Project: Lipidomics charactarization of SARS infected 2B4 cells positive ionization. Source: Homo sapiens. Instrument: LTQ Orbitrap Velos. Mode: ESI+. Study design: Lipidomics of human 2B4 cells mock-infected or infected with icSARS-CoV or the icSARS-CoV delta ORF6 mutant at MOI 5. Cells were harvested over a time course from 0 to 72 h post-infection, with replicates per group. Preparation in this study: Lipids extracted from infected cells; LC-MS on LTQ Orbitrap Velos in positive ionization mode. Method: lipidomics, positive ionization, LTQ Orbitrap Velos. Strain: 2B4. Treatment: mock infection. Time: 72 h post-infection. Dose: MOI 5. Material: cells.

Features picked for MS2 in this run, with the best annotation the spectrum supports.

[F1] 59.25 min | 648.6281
top (50-100%) at m/z 264.268 [C18H34N+].
high (20-50%) at m/z 252.268 [C17H34N+].
mid (5-20%) at m/z 282.279 [C18H36NO+].
Lipid: Cer 18:1;O2/24:1 (C42H81NO3, [M+H]+). Double-bond positions are not determined.

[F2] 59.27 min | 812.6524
top (50-100%) at m/z 339.289 [C21H39O3+].
high (20-50%) at m/z 184.073 [C5H15NO4P+]	474.370 [C26H53NO4P+].
mid (5-20%) at m/z 207.998	376.393 [C26H50N+]	423.382 [C27H51O3+].
low (0-5%) at m/z 95.085 [C7H11+]	109.101 [C8H13+].
C47H91NO7P+; most likely C47H90NO7P as [M+H]+. No structure assigned. Class: Glycerophospholipids. (p = 0.98)

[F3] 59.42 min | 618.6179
top (50-100%) at m/z 264.268 [C18H34N+].
high (20-50%) at m/z 252.268 [C17H34N+].
mid (5-20%) at m/z 250.253 [C17H32N+]	282.279 [C18H36NO+].
Cer 18:1;O2/23:0, C41H81NO3, [M+H-H2O]+; ceramide by its class-specific fragments.

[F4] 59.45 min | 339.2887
top (50-100%) at m/z 339.289 [precursor].
mid (5-20%) at m/z 95.086 [C7H11+]	97.101 [C7H13+]	109.101 [C8H13+]	111.117 [C8H15+]	121.101 [C9H13+]	123.117 [C9H15+]	135.117 [C10H15+]	149.132 [C11H17+ (loss of C10H22O3)]	265.252 [C18H33O+ (loss of C3H6O2)].
low (0-5%) at m/z 93.070 [C7H9+]	107.086 [C8H11+]	163.148 [C12H19+ (loss of C9H20O3)]	247.242 [C18H31+ (loss of C3H8O3)].
Ion formula C21H39O3+; adduct and structure open. (p = 1.00)

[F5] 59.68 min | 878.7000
top (50-100%) at m/z 184.073 [C5H15NO4P+].
high (20-50%) at m/z 878.705 [precursor].
C52H97NO7P+; most likely C52H96NO7P as [M+H]+. No structure assigned. Class: Glycerophospholipids. (p = 0.94)

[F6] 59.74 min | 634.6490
top (50-100%) at m/z 268.300 [C18H38N+].
high (20-50%) at m/z 616.639 [C42H82NO+ (loss of H2O)].
mid (5-20%) at m/z 286.310 [C18H40NO+]	634.650 [precursor].
low (0-5%) at m/z 97.101 [C7H13+]	366.373 [C24H48NO+].
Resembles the [M+H]+ spectrum of Cer 42:1;O2 (m/z 650.6446); the precursor differs by -O. That gives C42H83NO2 ([M+H]+). Suggests one oxygen fewer (a deoxy form). The formula is firmer than the structure.

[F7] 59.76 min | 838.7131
top (50-100%) at m/z 292.300 [C20H38N+].
mid (5-20%) at m/z 184.073	264.268 [C18H34N+]	280.300 [C19H38N+]	310.310 [C20H40NO+]	658.650 [C44H84NO2+ (loss of C6H12O6)]	660.665 [C44H86NO2+ (loss of C6H10O6)].
C50H96NO8+; most likely C50H95NO8 as [M+H]+. No structure assigned. Class: Sphingolipids. (p = 0.98)

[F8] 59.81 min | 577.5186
top (50-100%) at m/z 95.086 [C7H11+]	577.519 [precursor].
high (20-50%) at m/z 97.101 [C7H13+]	109.101 [C8H13+]	121.101 [C9H13+]	123.117 [C9H15+]	135.117 [C10H15+].
mid (5-20%) at m/z 93.070 [C7H9+]	111.117 [C8H15+]	137.132 [C10H17+]	149.132 [C11H17+]	239.237 [C16H31O+]	247.242 [C18H31+]	265.252 [C18H33O+].
Ion formula C37H69O4+; adduct and structure open. (p = 1.00)
